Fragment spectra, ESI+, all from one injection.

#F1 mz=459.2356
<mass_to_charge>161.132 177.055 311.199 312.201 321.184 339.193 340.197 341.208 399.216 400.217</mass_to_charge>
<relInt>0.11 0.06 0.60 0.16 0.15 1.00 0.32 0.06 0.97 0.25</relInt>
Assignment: Ion C24H36NaO7+, likely [M+Na]+ of C24H36O7; structure open. Likely class: Prenol lipids. Estimated probability 0.95. Observed at 7.0 min.

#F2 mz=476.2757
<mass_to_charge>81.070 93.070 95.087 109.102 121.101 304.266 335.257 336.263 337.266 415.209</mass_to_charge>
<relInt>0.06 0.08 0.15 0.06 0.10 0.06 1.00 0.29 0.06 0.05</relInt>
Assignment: Level 3: LPE 18:3 | C23H42NO7P | [M+H]+. Observed at 5.9 min.

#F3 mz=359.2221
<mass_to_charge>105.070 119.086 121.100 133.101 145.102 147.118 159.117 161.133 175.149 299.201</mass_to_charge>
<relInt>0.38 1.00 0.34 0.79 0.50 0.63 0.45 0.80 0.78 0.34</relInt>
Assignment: The ion is C22H31O4+. Estimated probability 1.00. Observed at 7.6 min.

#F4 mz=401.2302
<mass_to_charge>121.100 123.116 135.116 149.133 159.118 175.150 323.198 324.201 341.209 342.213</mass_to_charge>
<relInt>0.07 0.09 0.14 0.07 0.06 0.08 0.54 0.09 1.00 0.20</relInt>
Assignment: The ion is C22H34NaO5+. This ion alone may not settle the call. Estimated probability 0.93. Observed at 7.1 min.

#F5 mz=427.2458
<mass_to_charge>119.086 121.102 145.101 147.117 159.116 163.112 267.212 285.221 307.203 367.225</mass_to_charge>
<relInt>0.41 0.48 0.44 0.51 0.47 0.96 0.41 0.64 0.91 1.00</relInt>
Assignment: Fragments: 367.225 C22H32NaO3+, 307.203 C20H28NaO+, 163.112 C11H15O+. Ion C24H36NaO5+, likely [M+Na]+ of C24H36O5; structure open. Likely class: Prenol lipids. Estimated probability 0.97. Observed at 7.6 min.

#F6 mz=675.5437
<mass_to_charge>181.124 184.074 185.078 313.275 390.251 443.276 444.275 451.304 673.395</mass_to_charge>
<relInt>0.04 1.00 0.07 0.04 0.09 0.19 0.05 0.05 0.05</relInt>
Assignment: sphingomyelin; SM 32:1;O2; C37H75N2O6P; [M+H]+. Observed at 7.5 min.

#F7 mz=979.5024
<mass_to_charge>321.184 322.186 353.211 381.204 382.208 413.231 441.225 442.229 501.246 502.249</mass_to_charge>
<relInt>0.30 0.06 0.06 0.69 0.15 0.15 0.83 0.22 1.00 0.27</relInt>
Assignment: Fragment formulas: 501.246 C26H38NaO8+, 441.225 C24H34NaO6+, 381.204 C22H30NaO4+, 321.184 C20H26NaO2+. The ion is C52H76NaO16+. Estimated probability 0.96. Observed at 7.6 min.

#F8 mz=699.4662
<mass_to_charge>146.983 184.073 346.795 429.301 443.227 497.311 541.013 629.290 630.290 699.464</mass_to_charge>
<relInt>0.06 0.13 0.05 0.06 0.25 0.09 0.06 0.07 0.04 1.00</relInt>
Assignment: No annotation. Observed at 8.2 min.

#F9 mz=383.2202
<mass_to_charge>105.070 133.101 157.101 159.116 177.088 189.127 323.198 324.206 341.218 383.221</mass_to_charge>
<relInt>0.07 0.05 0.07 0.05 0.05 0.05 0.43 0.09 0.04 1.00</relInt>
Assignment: Fragments: 323.198 C20H28NaO2+, 189.127 C13H17O+, 159.116 C12H15+, 157.101 C12H13+, 133.101 C10H13+, 105.070 C8H9+. Ion C22H32NaO4+, likely [M+Na]+ of C22H32O4; structure open. Estimated probability 0.91. Observed at 7.3 min.

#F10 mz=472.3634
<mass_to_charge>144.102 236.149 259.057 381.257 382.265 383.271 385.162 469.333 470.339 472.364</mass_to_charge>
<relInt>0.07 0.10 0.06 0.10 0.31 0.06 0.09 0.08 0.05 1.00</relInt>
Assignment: Assigned ions: 236.149 C10H22NO5+, 144.102 C7H14NO2+. Fragments are those of a lyso-DGTS or lyso-DGTA betaine lipid. Mass fits LDGTS 16:1, C26H49NO6, as [M+H]+. Observed at 6.1 min.

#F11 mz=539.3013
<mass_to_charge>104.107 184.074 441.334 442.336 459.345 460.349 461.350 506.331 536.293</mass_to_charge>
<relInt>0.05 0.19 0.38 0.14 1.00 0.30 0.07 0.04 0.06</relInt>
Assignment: Ion C27H48NaO7S+, likely [M+Na]+ of C27H48O7S; structure open. Estimated probability 0.96. Observed at 6.2 min.

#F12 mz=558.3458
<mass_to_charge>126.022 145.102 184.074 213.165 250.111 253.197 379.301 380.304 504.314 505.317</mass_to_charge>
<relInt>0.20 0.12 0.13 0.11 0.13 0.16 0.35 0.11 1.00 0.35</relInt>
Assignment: Main product ions: 504.314 C29H46NO4S+, 379.301 C27H39O+. Ion C29H52NO7S+, likely [M+H]+ of C29H51NO7S; structure open. Likely class: Steroids and steroid derivatives. Estimated probability 0.91. Observed at 5.6 min.
Possible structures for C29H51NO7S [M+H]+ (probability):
CC(CCCC(C)C1CCC2C3C(O)CC4CC(O)CCC4(C)C3CC(O)C12C)C(=O)NCCS(=O)(=O)O, p=44%
something else, p=56%

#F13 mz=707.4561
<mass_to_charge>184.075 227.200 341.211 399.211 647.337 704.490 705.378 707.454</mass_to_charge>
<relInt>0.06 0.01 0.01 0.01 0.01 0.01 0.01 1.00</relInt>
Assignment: Unassigned. Observed at 7.0 min.

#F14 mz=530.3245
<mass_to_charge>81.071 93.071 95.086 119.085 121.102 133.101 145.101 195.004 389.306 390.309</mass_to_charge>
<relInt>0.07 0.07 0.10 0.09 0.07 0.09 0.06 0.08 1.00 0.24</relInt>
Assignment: Level 3: LPE 22:4 | C27H48NO7P | [M+H]+. Observed at 6.6 min.

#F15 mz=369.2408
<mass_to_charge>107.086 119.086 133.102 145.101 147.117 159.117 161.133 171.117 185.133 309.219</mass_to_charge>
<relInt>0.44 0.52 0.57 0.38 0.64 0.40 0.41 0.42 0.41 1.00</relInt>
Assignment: Assigned ions: 309.219 C20H30NaO+, 147.117 C11H15+, 133.102 C10H13+. Ion C22H34NaO3+, likely [M+Na]+ of C22H34O3; structure open. Estimated probability 0.98. Observed at 7.9 min.

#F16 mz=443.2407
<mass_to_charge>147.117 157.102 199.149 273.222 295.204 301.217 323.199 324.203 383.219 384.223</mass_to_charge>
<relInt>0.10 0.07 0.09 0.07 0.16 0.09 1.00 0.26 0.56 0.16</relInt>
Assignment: Peaks explained: 383.219 C22H32NaO4+, 323.199 C20H28NaO2+. Ion C24H36NaO6+, likely [M+Na]+ of C24H36O6; structure open. Estimated probability 0.93. Observed at 7.7 min.

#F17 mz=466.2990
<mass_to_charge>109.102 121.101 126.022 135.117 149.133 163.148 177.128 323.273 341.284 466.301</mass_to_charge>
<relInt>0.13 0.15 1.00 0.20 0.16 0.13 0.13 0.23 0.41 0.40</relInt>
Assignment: The ion is C26H44NO4S+. Likely class: Steroids and steroid derivatives. Estimated probability 1.00. Observed at 6.1 min.

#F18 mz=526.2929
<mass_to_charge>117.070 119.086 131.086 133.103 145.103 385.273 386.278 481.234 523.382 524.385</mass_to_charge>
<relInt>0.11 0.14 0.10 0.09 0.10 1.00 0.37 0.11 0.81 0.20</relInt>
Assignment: lysophosphatidylethanolamine; LPE 22:6; C27H44NO7P; [M+H]+. Observed at 6.2 min.

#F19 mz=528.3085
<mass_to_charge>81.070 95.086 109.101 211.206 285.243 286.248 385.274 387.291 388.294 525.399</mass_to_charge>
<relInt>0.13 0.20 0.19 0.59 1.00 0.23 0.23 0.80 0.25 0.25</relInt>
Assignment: Fragments are those of a lysophosphatidylethanolamine. Mass fits LPE 22:5, C27H46NO7P, as [M+H]+. Observed at 6.3 min.

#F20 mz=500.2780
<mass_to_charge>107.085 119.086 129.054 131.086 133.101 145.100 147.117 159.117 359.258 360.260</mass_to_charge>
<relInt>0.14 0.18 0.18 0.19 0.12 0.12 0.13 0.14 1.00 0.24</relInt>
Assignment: [M+H]+ of LPE 20:5, C25H42NO7P (rule-based lipid annotation). Observed at 6.0 min.

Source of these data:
Source: Kyphosus
MS platform: maXis
This injection: gut section: stomach; extract: 50% MeOH/H2O; method: polar C18, ESI positive, DDA, maXis HD; material: gut digesta
Data set: Fishgut Samples from Kona June 2019
